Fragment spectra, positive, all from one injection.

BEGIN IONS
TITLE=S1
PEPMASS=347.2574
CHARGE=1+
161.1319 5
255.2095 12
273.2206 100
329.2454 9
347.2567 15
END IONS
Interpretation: Composition C22H35O3+; not identified further. RT = 582 s

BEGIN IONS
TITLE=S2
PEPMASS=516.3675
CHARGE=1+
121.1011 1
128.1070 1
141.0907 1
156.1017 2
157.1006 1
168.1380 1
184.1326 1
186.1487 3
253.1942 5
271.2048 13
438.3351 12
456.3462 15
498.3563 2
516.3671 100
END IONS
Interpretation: Fragments: 456.3462 C29H46NO3+, 271.2048 C19H27O+. Composition C31H50NO5+; not identified further. Class: Steroids and steroid derivatives. RT = 598 s

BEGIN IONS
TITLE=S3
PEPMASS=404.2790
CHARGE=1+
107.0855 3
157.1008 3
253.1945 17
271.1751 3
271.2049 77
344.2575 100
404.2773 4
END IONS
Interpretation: Main product ions: 344.2575 C22H34NO2+, 271.2049 C19H27O+, 253.1945 C19H25+. Composition C24H38NO4+; not identified further. RT = 610 s

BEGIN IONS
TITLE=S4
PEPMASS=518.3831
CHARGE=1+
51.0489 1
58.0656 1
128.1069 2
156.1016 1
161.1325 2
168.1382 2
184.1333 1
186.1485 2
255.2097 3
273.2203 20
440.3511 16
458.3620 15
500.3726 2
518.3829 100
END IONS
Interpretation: Composition C31H52NO5+; not identified further. Class: Steroids and steroid derivatives. RT = 613 s

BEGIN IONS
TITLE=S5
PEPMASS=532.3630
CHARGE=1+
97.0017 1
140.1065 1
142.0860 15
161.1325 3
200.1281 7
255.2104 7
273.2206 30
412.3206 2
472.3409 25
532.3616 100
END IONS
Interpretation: Peaks explained: 472.3409 C29H46NO4+, 273.2206 C19H29O+, 200.1281 C10H18NO3+, 142.0860 C7H12NO2+. Likely formula C31H49NO6 ([M+H]+, ion C31H50NO6+). Class: Steroids and steroid derivatives. RT = 622 s

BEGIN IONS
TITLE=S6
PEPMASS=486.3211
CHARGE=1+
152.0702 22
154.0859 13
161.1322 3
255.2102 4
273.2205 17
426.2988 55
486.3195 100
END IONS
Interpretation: Peaks explained: 426.2988 C27H40NO3+, 273.2205 C19H29O+, 255.2102 C19H27+, 161.1322 C12H17+, 154.0859 C8H12NO2+, 152.0702 C8H10NO2+. Composition C29H44NO5+; not identified further. Class: Steroids and steroid derivatives. RT = 625 s

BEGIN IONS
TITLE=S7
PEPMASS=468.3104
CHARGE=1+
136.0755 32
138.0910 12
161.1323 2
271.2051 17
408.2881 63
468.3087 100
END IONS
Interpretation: Fragment formulas: 408.2881 C27H38NO2+, 271.2051 C19H27O+, 138.0910 C8H12NO+, 136.0755 C8H10NO+. Likely formula C29H41NO4 ([M+H]+, ion C29H42NO4+). RT = 627 s.
Ranked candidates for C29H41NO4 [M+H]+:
  20% CC(=O)OC1CCC2(C)C(C1)C(=O)CC1C2CCC2(C)C(C(C)c3ncc(C)cc3O)CCC12
  3% CC(=O)OC1CC2C3CC=C4CC(O)CCC4(C)C3CCC2(C)C1C(C)c1ncc(C)cc1O (in silico)
  77% something else

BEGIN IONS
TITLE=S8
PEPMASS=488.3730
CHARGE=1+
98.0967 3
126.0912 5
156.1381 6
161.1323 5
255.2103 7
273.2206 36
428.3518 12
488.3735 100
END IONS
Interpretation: Composition C30H50NO4+; not identified further. Class: Steroids and steroid derivatives. RT = 631 s

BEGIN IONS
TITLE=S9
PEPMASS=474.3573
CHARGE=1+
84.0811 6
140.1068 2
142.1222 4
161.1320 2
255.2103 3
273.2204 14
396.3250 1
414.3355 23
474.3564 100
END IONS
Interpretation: Fragments: 414.3355 C27H44NO2+, 273.2204 C19H29O+, 142.1222 C8H16NO+, 84.0811 C5H10N+. Composition C29H48NO4+; not identified further. RT = 633 s

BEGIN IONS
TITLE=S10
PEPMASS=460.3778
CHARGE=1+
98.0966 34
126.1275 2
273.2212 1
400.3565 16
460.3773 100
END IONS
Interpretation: Likely formula C29H49NO3 ([M+H]+, ion C29H50NO3+). Class: Steroids and steroid derivatives. RT = 634 s.
Ranked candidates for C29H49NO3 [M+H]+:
  10% CC(=O)OC1CC2C3CCC4CC(O)CCC4(C)C3CCC2(C)C1C(C)C1CCC(C)CN1 (in silico)
  4% 3beta-Acetoxy-22,26-epimino-5alpha-cholestan-20-ol, CC(=O)OC1CCC2(C)C(CCC3C2CCC2(C)C3CCC2C(C)(O)C2CCC(C)CN2)C1
  3% CC(=O)OC1CC2C3CCC4CC(O)CCC4(C)C3CCC2C1(C)C(C)C1CCC(C)CN1 (in silico)
  83% something else

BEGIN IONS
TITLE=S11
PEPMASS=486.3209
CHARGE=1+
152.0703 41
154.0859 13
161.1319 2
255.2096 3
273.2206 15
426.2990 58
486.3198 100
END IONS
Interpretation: Fragment formulas: 426.2990 C27H40NO3+, 273.2206 C19H29O+, 255.2096 C19H27+, 161.1319 C12H17+, 154.0859 C8H12NO2+, 152.0703 C8H10NO2+. Composition C29H44NO5+; not identified further. Class: Steroids and steroid derivatives. RT = 636 s

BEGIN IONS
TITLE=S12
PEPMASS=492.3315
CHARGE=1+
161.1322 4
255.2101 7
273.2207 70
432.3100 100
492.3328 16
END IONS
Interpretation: Ion formula probably C28H46NO6+. RT = 648 s

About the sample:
Source: Solanum pseudoquina
Mass spectrometer: Q Exactive Plus
Preparation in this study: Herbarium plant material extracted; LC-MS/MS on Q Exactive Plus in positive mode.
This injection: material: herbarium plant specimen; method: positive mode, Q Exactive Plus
Project: RFA Herbarium Solanum samples 2018
